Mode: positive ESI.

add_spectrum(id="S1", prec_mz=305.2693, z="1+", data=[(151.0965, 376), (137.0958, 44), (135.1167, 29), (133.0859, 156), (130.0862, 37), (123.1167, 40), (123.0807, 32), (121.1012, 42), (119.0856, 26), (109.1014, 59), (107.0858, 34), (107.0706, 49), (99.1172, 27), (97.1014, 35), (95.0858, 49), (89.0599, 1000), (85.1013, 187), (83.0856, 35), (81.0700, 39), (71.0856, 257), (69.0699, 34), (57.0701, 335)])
The ion is C17H37O4+. (p = 1.00). Eluted at 9.9 min.
Peak assignments: 57.0701: C4H9+; 71.0856: C5H11+; 85.1013: C6H13+; 95.0858: C7H11+; 107.0706: C4H11O3+; 109.1014: C8H13+; 137.0958: C9H13O+; 151.0965: C6H15O4+

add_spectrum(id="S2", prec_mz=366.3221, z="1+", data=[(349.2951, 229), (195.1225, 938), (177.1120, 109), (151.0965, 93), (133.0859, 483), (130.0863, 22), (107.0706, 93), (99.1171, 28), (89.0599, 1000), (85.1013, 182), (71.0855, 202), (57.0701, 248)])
Likely formula C19H40O5 ([M+NH4]+, ion C19H44NO5+). (p = 0.97). Eluted at 9.8 min.
Peak assignments: 57.0701: C4H9+; 71.0855: C5H11+; 85.1013: C6H13+; 107.0706: C4H11O3+; 151.0965: C6H15O4+; 195.1225: C8H19O5+; 349.2951: C19H41O5+ (loss of NH3)
Ranked candidates for C19H40O5 [M+NH4]+: 0.49 2-[2-[2-(2-undecoxyethoxy)ethoxy]ethoxy]ethanol, CCCCCCCCCCCOCCOCCOCCOCCO; 0.51 not listed

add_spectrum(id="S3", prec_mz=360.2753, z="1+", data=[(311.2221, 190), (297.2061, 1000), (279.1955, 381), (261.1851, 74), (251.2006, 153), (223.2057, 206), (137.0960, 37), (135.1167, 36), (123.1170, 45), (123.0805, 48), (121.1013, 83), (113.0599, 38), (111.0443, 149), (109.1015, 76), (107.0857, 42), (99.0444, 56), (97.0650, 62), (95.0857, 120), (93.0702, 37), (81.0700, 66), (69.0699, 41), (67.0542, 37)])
Likely formula C19H34O5 ([M+NH4]+, ion C19H38NO5+). (p = 0.95). Eluted at 9.9 min.
Peak assignments: 69.0699: C5H9+; 81.0700: C6H9+; 95.0857: C7H11+; 97.0650: C6H9O+; 99.0444: C5H7O2+; 107.0857: C8H11+; 109.1015: C8H13+; 111.0443: C6H7O2+; 123.1170: C9H15+; 223.2057: C15H27O+; 251.2006: C16H27O2+; 261.1851: C17H25O2+ (loss of C2H13NO3); 279.1955: C17H27O3+ (loss of C2H11NO2); 297.2061: C17H29O4+ (loss of C2H9NO); 311.2221: C18H31O4+ (loss of CH7NO)

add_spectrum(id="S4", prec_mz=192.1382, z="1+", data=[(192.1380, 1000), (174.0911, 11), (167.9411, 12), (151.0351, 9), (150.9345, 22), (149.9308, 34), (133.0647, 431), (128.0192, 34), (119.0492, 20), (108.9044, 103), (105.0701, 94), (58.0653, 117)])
The ion is C12H18NO+. (p = 0.91). Eluted at 10.1 min.
Peak assignments: 58.0653: C3H8N+; 105.0701: C8H9+ (loss of C4H9NO); 119.0492: C8H7O+ (loss of C4H11N); 133.0647: C9H9O+ (loss of C3H9N); 192.1380: C12H18NO+ (precursor)
Ranked candidates for C12H18NO [M]+: 0.30 (4-acetylphenyl)methyl-trimethylazanium, CC(=O)c1ccc(C[N+](C)(C)C)cc1; 0.70 not listed

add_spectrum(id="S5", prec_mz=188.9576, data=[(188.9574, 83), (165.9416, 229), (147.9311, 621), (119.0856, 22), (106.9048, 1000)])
No confident match or formula. Eluted at 9.7 min.

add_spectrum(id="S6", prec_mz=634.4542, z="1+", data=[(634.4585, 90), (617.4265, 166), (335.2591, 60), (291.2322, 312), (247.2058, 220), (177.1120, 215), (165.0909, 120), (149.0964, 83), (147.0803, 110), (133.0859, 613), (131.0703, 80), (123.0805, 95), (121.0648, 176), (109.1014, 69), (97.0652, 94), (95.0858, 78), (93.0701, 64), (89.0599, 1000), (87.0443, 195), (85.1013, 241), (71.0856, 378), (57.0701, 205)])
Nonoxynol-9, C33H60O10, [M+NH4]+, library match (level 2). SMILES CCCCCCCCCc1ccc(OCCOCCOCCOCCOCCOCCOCCOCCOCCO)cc1. Eluted at 9.9 min.
Peak assignments: 57.0701: C4H9+ from *CCCC; 71.0856: C5H11+ from *CCCCC; 85.1013: C6H13+ from *CCCCCC; 87.0443: C4H7O2+; 89.0599: C4H9O2+ from *CCOCCO; 93.0701: C7H9+; 121.0648: C8H9O+; 131.0703: C6H11O3+; 133.0859: C6H13O3+ from *CCOCCOCCO; 147.0803: C10H11O+; 149.0964: C10H13O+; 165.0909: C10H13O2+; 177.1120: C8H17O4+ from *CCOCCOCCOCCO; 247.2058: C17H27O+ from *CCOc1ccc(CCCCCCCCC)cc1; 291.2322: C19H31O2+ from *CCOCCOc1ccc(CCCCCCCCC)cc1; 335.2591: C21H35O3+ from *CCOCCOCCOc1ccc(CCCCCCCCC)cc1; 617.4265: C33H61O10+ (loss of NH3); 634.4585: C33H64NO10+ (precursor)

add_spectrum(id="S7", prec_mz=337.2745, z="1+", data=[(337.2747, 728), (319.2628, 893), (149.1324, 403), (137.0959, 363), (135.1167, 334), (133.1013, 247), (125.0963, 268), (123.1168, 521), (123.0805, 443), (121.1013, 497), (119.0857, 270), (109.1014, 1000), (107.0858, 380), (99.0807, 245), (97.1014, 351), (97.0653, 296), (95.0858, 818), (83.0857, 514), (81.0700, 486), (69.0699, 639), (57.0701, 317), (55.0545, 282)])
The ion is C21H37O3+. (p = 0.99). Eluted at 10.0 min.
Peak assignments: 55.0545: C4H7+; 57.0701: C4H9+; 69.0699: C5H9+; 81.0700: C6H9+; 83.0857: C6H11+; 95.0858: C7H11+; 97.0653: C6H9O+; 97.1014: C7H13+; 99.0807: C6H11O+; 107.0858: C8H11+; 109.1014: C8H13+; 119.0857: C9H11+; 123.1168: C9H15+; 125.0963: C8H13O+; 133.1013: C10H13+; 135.1167: C10H15+; 137.0959: C9H13O+; 149.1324: C11H17+; 319.2628: C21H35O2+ (loss of H2O); 337.2747: C21H37O3+ (precursor)

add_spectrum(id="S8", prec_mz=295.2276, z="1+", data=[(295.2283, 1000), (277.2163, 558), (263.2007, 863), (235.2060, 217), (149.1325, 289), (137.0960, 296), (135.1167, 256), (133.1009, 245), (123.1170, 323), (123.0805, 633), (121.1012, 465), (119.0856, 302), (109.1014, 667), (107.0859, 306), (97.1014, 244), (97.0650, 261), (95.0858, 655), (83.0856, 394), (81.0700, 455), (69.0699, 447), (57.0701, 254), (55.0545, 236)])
The ion is C18H31O3+. (p = 1.00). Eluted at 9.8 min.
Peak assignments: 55.0545: C4H7+; 57.0701: C4H9+; 69.0699: C5H9+; 81.0700: C6H9+; 83.0856: C6H11+; 95.0858: C7H11+; 97.0650: C6H9O+; 97.1014: C7H13+; 107.0859: C8H11+; 109.1014: C8H13+; 119.0856: C9H11+; 123.1170: C9H15+; 133.1009: C10H13+; 135.1167: C10H15+; 137.0960: C9H13O+; 149.1325: C11H17+; 235.2060: C16H27O+ (loss of C2H4O2); 263.2007: C17H27O2+ (loss of CH4O); 277.2163: C18H29O2+ (loss of H2O); 295.2283: C18H31O3+ (precursor)

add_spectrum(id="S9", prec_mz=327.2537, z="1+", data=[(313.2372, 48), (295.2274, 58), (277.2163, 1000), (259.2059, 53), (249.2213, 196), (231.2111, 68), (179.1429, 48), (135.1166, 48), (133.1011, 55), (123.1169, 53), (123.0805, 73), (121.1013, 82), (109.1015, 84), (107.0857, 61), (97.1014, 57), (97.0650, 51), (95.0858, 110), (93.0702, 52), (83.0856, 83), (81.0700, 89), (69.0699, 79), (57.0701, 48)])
Likely formula C19H34O4 ([M+H]+, ion C19H35O4+). (p = 0.87). Eluted at 10.0 min.
Peak assignments: 57.0701: C4H9+; 69.0699: C5H9+; 81.0700: C6H9+; 83.0856: C6H11+; 93.0702: C7H9+; 95.0858: C7H11+; 97.0650: C6H9O+; 97.1014: C7H13+; 107.0857: C8H11+; 109.1015: C8H13+; 123.1169: C9H15+; 133.1011: C10H13+; 135.1166: C10H15+; 179.1429: C12H19O+; 231.2111: C17H27+ (loss of C2H8O4); 249.2213: C17H29O+ (loss of C2H6O3); 259.2059: C18H27O+ (loss of CH8O3); 277.2163: C18H29O2+ (loss of CH6O2); 295.2274: C18H31O3+ (loss of CH4O); 313.2372: C18H33O4+ (loss of CH2)

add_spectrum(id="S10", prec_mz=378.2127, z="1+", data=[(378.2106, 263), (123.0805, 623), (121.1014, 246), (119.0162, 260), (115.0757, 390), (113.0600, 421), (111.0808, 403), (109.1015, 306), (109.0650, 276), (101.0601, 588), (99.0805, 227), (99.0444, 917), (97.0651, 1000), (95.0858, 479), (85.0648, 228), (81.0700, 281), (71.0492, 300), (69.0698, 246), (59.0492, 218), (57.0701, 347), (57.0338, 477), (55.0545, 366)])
The ion is C17H32NO8+. (p = 0.95). Eluted at 10.1 min.
Peak assignments: 55.0545: C4H7+; 57.0338: C3H5O+; 57.0701: C4H9+; 59.0492: C3H7O+; 69.0698: C5H9+; 71.0492: C4H7O+; 81.0700: C6H9+; 85.0648: C5H9O+; 95.0858: C7H11+; 97.0651: C6H9O+; 99.0444: C5H7O2+; 99.0805: C6H11O+; 101.0601: C5H9O2+; 109.0650: C7H9O+; 109.1015: C8H13+; 111.0808: C7H11O+; 113.0600: C6H9O2+; 115.0757: C6H11O2+; 378.2106: C17H32NO8+ (precursor)
Ranked candidates for C17H28O8 [M+NH4]+: 0.25 C(OCC(COCC1CO1)(COCC1CO1)COCC1CO1)C1CO1; 0.75 not listed

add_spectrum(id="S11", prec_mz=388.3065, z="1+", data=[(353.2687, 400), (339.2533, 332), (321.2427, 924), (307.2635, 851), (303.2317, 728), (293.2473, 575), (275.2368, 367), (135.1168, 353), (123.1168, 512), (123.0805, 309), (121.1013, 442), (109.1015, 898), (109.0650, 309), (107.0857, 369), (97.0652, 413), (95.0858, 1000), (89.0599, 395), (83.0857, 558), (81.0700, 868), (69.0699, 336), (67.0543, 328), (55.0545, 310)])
Likely formula C21H38O5 ([M+NH4]+, ion C21H42NO5+). (p = 0.96). Eluted at 9.6 min.
Peak assignments: 55.0545: C4H7+; 67.0543: C5H7+; 69.0699: C5H9+; 81.0700: C6H9+; 83.0857: C6H11+; 95.0858: C7H11+; 97.0652: C6H9O+; 107.0857: C8H11+; 109.0650: C7H9O+; 109.1015: C8H13+; 123.1168: C9H15+; 135.1168: C10H15+; 275.2368: C19H31O+; 293.2473: C19H33O2+ (loss of C2H9NO3); 303.2317: C20H31O2+ (loss of CH11NO3); 307.2635: C20H35O2+ (loss of CH7NO3); 321.2427: C20H33O3+ (loss of CH9NO2); 339.2533: C20H35O4+ (loss of CH7NO); 353.2687: C21H37O4+ (loss of H2O + NH3)

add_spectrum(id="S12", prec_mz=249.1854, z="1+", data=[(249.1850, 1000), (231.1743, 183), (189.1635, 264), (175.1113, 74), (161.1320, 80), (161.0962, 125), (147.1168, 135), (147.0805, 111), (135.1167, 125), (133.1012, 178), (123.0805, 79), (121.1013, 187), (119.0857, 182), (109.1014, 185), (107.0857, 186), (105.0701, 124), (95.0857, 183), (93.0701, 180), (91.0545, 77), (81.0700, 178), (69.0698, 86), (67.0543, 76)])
The ion is C16H25O2+. (p = 1.00). Eluted at 10.0 min.
Peak assignments: 67.0543: C5H7+; 69.0698: C5H9+; 81.0700: C6H9+; 91.0545: C7H7+; 93.0701: C7H9+; 95.0857: C7H11+; 105.0701: C8H9+; 107.0857: C8H11+; 109.1014: C8H13+; 119.0857: C9H11+; 133.1012: C10H13+; 135.1167: C10H15+; 147.0805: C10H11O+; 147.1168: C11H15+; 161.0962: C11H13O+ (loss of C5H12O); 161.1320: C12H17+ (loss of C4H8O2); 175.1113: C12H15O+ (loss of C4H10O); 189.1635: C14H21+ (loss of C2H4O2); 231.1743: C16H23O+ (loss of H2O); 249.1850: C16H25O2+ (precursor)

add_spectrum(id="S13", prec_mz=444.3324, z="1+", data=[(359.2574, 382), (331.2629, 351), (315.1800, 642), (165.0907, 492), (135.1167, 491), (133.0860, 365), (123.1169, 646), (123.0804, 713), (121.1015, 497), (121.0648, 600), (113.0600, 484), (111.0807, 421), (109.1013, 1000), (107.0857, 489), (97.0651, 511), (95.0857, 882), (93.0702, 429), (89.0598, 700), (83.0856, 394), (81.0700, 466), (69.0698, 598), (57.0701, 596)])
The ion is C24H46NO6+. (p = 0.94). Eluted at 9.6 min.
Peak assignments: 57.0701: C4H9+; 69.0698: C5H9+; 81.0700: C6H9+; 83.0856: C6H11+; 93.0702: C7H9+; 95.0857: C7H11+; 97.0651: C6H9O+; 107.0857: C8H11+; 109.1013: C8H13+; 111.0807: C7H11O+; 113.0600: C6H9O2+; 121.0648: C8H9O+; 123.1169: C9H15+; 135.1167: C10H15+; 165.0907: C10H13O2+; 315.1800: C16H27O6+; 331.2629: C22H35O2+; 359.2574: C23H35O3+ (loss of CH11NO3)

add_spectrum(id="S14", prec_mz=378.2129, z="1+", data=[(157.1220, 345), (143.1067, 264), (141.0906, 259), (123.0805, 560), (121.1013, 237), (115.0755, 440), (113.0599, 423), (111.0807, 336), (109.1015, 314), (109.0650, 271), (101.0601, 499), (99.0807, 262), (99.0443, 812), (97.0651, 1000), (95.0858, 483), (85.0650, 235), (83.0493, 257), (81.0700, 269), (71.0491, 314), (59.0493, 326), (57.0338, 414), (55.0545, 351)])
The ion is C17H32NO8+. (p = 0.95). Eluted at 10.0 min.
Peak assignments: 55.0545: C4H7+; 57.0338: C3H5O+; 59.0493: C3H7O+; 71.0491: C4H7O+; 81.0700: C6H9+; 83.0493: C5H7O+; 85.0650: C5H9O+; 95.0858: C7H11+; 97.0651: C6H9O+; 99.0443: C5H7O2+; 99.0807: C6H11O+; 101.0601: C5H9O2+; 109.0650: C7H9O+; 109.1015: C8H13+; 111.0807: C7H11O+; 113.0599: C6H9O2+; 115.0755: C6H11O2+; 141.0906: C8H13O2+; 143.1067: C8H15O2+; 157.1220: C9H17O2+
Ranked candidates for C17H28O8 [M+NH4]+: 0.25 C(OCC(COCC1CO1)(COCC1CO1)COCC1CO1)C1CO1; 0.75 not listed

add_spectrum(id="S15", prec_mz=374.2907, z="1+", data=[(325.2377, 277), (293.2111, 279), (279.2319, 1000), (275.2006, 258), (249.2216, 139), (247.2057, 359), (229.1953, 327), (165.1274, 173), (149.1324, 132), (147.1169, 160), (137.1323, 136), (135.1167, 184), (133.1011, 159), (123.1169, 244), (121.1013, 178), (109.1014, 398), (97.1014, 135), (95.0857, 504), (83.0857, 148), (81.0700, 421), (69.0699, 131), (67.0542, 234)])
Likely formula C20H36O5 ([M+NH4]+, ion C20H40NO5+). (p = 0.99). Eluted at 10.0 min.
Peak assignments: 67.0542: C5H7+; 69.0699: C5H9+; 81.0700: C6H9+; 83.0857: C6H11+; 95.0857: C7H11+; 97.1014: C7H13+; 109.1014: C8H13+; 123.1169: C9H15+; 133.1011: C10H13+; 135.1167: C10H15+; 137.1323: C10H17+; 147.1169: C11H15+; 149.1324: C11H17+; 165.1274: C11H17O+; 229.1953: C17H25+; 247.2057: C17H27O+; 249.2216: C17H29O+; 275.2006: C18H27O2+ (loss of C2H13NO3); 279.2319: C18H31O2+ (loss of C2H9NO3); 293.2111: C18H29O3+ (loss of C2H11NO2); 325.2377: C19H33O4+ (loss of CH7NO)

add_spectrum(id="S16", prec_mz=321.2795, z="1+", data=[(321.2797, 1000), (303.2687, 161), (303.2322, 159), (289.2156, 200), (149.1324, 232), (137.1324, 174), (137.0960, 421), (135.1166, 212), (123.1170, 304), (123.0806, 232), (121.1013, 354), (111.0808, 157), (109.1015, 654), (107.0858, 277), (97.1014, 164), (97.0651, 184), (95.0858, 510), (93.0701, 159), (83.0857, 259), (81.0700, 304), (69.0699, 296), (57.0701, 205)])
The ion is C21H37O2+. (p = 0.99). Eluted at 10.1 min.
Peak assignments: 57.0701: C4H9+; 69.0699: C5H9+; 81.0700: C6H9+; 83.0857: C6H11+; 93.0701: C7H9+; 95.0858: C7H11+; 97.0651: C6H9O+; 97.1014: C7H13+; 107.0858: C8H11+; 109.1015: C8H13+; 111.0808: C7H11O+; 123.1170: C9H15+; 135.1166: C10H15+; 137.0960: C9H13O+; 137.1324: C10H17+; 149.1324: C11H17+; 303.2687: C21H35O+ (loss of H2O); 321.2797: C21H37O2+ (precursor)

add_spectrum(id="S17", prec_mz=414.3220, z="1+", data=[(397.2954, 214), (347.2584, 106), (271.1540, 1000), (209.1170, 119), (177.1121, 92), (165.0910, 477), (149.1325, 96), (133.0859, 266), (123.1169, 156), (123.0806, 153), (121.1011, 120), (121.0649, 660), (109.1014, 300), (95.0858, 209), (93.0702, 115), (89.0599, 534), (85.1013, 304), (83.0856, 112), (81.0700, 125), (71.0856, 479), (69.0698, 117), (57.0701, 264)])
Likely formula C23H40O5 ([M+NH4]+, ion C23H44NO5+). (p = 0.94). Eluted at 10.0 min.
Peak assignments: 57.0701: C4H9+; 69.0698: C5H9+; 71.0856: C5H11+; 81.0700: C6H9+; 83.0856: C6H11+; 85.1013: C6H13+; 93.0702: C7H9+; 95.0858: C7H11+; 109.1014: C8H13+; 121.0649: C8H9O+; 123.1169: C9H15+; 149.1325: C11H17+; 165.0910: C10H13O2+; 209.1170: C12H17O3+; 271.1540: C14H23O5+; 347.2584: C22H35O3+ (loss of CH9NO2); 397.2954: C23H41O5+ (loss of NH3)
Ranked candidates for C23H40O5 [M+NH4]+: 0.30 CCCCCCC(C)(C)c1ccc(OCCOCCOCCOCCO)cc1; 0.19 nonoxynol 4, CCCCCCCCCc1ccc(OCCOCCOCCOCCO)cc1; 0.51 not listed

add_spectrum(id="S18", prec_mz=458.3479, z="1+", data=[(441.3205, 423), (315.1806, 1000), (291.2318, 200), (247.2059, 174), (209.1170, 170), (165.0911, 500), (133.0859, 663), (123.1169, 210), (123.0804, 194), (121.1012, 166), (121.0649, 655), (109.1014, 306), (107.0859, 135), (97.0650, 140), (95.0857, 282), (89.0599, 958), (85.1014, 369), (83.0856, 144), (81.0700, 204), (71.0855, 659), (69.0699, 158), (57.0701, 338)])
Likely formula C25H44O6 ([M+NH4]+, ion C25H48NO6+). (p = 0.99). Eluted at 9.9 min.
Peak assignments: 57.0701: C4H9+; 69.0699: C5H9+; 71.0855: C5H11+; 81.0700: C6H9+; 83.0856: C6H11+; 85.1014: C6H13+; 95.0857: C7H11+; 97.0650: C6H9O+; 107.0859: C8H11+; 109.1014: C8H13+; 121.0649: C8H9O+; 123.1169: C9H15+; 165.0911: C10H13O2+; 209.1170: C12H17O3+; 247.2059: C17H27O+; 315.1806: C16H27O6+; 441.3205: C25H45O6+ (loss of NH3)
Ranked candidates for C25H44O6 [M+NH4]+: 0.15 CCCCCCC(C)(C)c1ccc(OCCOCCOCCOCCOCCO)cc1; 0.12 CCCCCCCCCc1ccc(OCCOCCOCCOCCOCCO)cc1; 0.73 not listed

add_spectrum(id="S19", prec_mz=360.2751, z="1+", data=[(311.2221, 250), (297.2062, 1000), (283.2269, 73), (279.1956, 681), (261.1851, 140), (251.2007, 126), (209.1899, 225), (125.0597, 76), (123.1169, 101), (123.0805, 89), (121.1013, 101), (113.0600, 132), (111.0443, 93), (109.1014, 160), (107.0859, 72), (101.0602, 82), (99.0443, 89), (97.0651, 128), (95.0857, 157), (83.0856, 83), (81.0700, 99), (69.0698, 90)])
Likely formula C19H34O5 ([M+NH4]+, ion C19H38NO5+). (p = 0.95). Eluted at 9.8 min.
Peak assignments: 69.0698: C5H9+; 81.0700: C6H9+; 83.0856: C6H11+; 95.0857: C7H11+; 97.0651: C6H9O+; 99.0443: C5H7O2+; 101.0602: C5H9O2+; 107.0859: C8H11+; 109.1014: C8H13+; 111.0443: C6H7O2+; 113.0600: C6H9O2+; 123.1169: C9H15+; 125.0597: C7H9O2+; 209.1899: C14H25O+; 251.2007: C16H27O2+; 261.1851: C17H25O2+ (loss of C2H13NO3); 279.1956: C17H27O3+ (loss of C2H11NO2); 283.2269: C17H31O3+ (loss of C2H7NO2); 297.2062: C17H29O4+ (loss of C2H9NO); 311.2221: C18H31O4+ (loss of CH7NO)

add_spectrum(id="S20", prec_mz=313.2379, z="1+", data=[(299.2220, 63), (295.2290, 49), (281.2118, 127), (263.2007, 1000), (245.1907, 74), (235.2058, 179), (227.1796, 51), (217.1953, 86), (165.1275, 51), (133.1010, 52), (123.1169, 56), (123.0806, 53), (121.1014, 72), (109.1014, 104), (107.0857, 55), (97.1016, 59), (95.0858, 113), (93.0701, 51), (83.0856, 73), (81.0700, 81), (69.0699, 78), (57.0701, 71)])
Likely formula C18H32O4 ([M+H]+, ion C18H33O4+). (p = 0.86). Eluted at 9.7 min.
Peak assignments: 57.0701: C4H9+; 69.0699: C5H9+; 81.0700: C6H9+; 83.0856: C6H11+; 93.0701: C7H9+; 95.0858: C7H11+; 97.1016: C7H13+; 107.0857: C8H11+; 109.1014: C8H13+; 123.1169: C9H15+; 133.1010: C10H13+; 165.1275: C11H17O+; 217.1953: C16H25+ (loss of C2H8O4); 227.1796: C17H23+ (loss of CH10O4); 235.2058: C16H27O+ (loss of C2H6O3); 245.1907: C17H25O+ (loss of CH8O3); 263.2007: C17H27O2+ (loss of CH6O2); 281.2118: C17H29O3+ (loss of CH4O); 299.2220: C17H31O4+ (loss of CH2)

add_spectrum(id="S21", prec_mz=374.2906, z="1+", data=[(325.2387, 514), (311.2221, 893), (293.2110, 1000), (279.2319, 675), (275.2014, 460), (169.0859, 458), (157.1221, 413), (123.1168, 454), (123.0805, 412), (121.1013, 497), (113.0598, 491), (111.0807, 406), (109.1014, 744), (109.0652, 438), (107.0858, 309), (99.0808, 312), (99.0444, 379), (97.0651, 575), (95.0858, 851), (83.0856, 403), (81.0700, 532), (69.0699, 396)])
Likely formula C20H36O5 ([M+NH4]+, ion C20H40NO5+). (p = 0.95). Eluted at 10.1 min.
Peak assignments: 69.0699: C5H9+; 81.0700: C6H9+; 83.0856: C6H11+; 95.0858: C7H11+; 97.0651: C6H9O+; 99.0444: C5H7O2+; 99.0808: C6H11O+; 107.0858: C8H11+; 109.0652: C7H9O+; 109.1014: C8H13+; 111.0807: C7H11O+; 113.0598: C6H9O2+; 123.1168: C9H15+; 157.1221: C9H17O2+; 169.0859: C9H13O3+; 275.2014: C18H27O2+ (loss of C2H13NO3); 279.2319: C18H31O2+ (loss of C2H9NO3); 293.2110: C18H29O3+ (loss of C2H11NO2); 311.2221: C18H31O4+ (loss of C2H9NO); 325.2387: C19H33O4+ (loss of CH7NO)

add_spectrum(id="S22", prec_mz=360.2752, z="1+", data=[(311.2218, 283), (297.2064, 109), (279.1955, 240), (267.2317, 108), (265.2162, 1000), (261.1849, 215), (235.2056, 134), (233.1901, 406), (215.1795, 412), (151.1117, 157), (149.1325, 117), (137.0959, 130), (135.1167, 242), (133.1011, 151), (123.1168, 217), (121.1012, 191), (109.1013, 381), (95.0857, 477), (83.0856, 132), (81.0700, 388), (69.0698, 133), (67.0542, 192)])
The ion is C19H38NO5+. (p = 0.99). Eluted at 9.6 min.
Peak assignments: 67.0542: C5H7+; 69.0698: C5H9+; 81.0700: C6H9+; 83.0856: C6H11+; 95.0857: C7H11+; 109.1013: C8H13+; 123.1168: C9H15+; 133.1011: C10H13+; 135.1167: C10H15+; 137.0959: C9H13O+; 149.1325: C11H17+; 151.1117: C10H15O+; 215.1795: C16H23+; 233.1901: C16H25O+; 235.2056: C16H27O+; 261.1849: C17H25O2+ (loss of C2H13NO3); 265.2162: C17H29O2+ (loss of C2H9NO3); 267.2317: C17H31O2+ (loss of C2H7NO3); 279.1955: C17H27O3+ (loss of C2H11NO2); 297.2064: C17H29O4+ (loss of C2H9NO); 311.2218: C18H31O4+ (loss of CH7NO)

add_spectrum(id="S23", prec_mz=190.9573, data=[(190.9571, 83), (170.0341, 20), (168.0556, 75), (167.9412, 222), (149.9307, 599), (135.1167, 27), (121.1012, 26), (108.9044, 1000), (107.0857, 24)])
Unknown. Eluted at 9.7 min.

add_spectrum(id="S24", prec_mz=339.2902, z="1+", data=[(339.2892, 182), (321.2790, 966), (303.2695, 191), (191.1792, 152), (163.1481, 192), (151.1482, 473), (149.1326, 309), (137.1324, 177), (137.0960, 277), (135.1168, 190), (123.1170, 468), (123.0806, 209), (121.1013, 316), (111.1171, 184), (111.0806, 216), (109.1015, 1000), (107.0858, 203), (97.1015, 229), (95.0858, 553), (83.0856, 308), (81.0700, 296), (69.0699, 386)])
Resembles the [M+H]+ spectrum of FA 18:1 (m/z 283.2632); the precursor differs by +C3H4O. (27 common, 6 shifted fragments) Ion C21H39O3+, neutral C21H38O3. The link is tentative. Eluted at 10.1 min.
Peak assignments: 69.0699: C5H9+; 81.0700: C6H9+; 83.0856: C6H11+; 95.0858: C7H11+; 97.1015: C7H13+; 107.0858: C8H11+; 109.1015: C8H13+; 111.0806: C7H11O+; 111.1171: C8H15+; 123.1170: C9H15+; 135.1168: C10H15+; 137.0960: C9H13O+; 137.1324: C10H17+; 149.1326: C11H17+; 151.1482: C11H19+; 163.1481: C12H19+; 191.1792: C14H23+; 303.2695: C21H35O+ (loss of 2 H2O); 321.2790: C21H37O2+ (loss of H2O); 339.2892: C21H39O3+ (precursor)

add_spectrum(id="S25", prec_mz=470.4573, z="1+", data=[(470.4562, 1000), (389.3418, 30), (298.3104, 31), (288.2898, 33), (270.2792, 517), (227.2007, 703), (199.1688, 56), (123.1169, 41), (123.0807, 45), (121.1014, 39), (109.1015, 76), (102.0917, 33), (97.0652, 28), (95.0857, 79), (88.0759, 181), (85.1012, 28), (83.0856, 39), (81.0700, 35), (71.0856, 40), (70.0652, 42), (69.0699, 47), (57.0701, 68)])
The ion is C29H60NO3+. (p = 0.91). Eluted at 10.0 min.
Peak assignments: 57.0701: C4H9+; 69.0699: C5H9+; 71.0856: C5H11+; 81.0700: C6H9+; 83.0856: C6H11+; 95.0857: C7H11+; 97.0652: C6H9O+; 109.1015: C8H13+; 123.1169: C9H15+; 199.1688: C12H23O2+; 227.2007: C14H27O2+; 270.2792: C17H36NO+; 288.2898: C17H38NO2+; 298.3104: C19H40NO+; 470.4562: C29H60NO3+ (precursor)

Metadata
Source given for the study: environmental samples
Mass spectrometer: Q Exactive
Run details: method: positive mode, MS2 DDA, Q Exactive; material: surface seawater dissolved organic matter; extract: solid phase extraction (PPL); setting: pier surface seawater
Data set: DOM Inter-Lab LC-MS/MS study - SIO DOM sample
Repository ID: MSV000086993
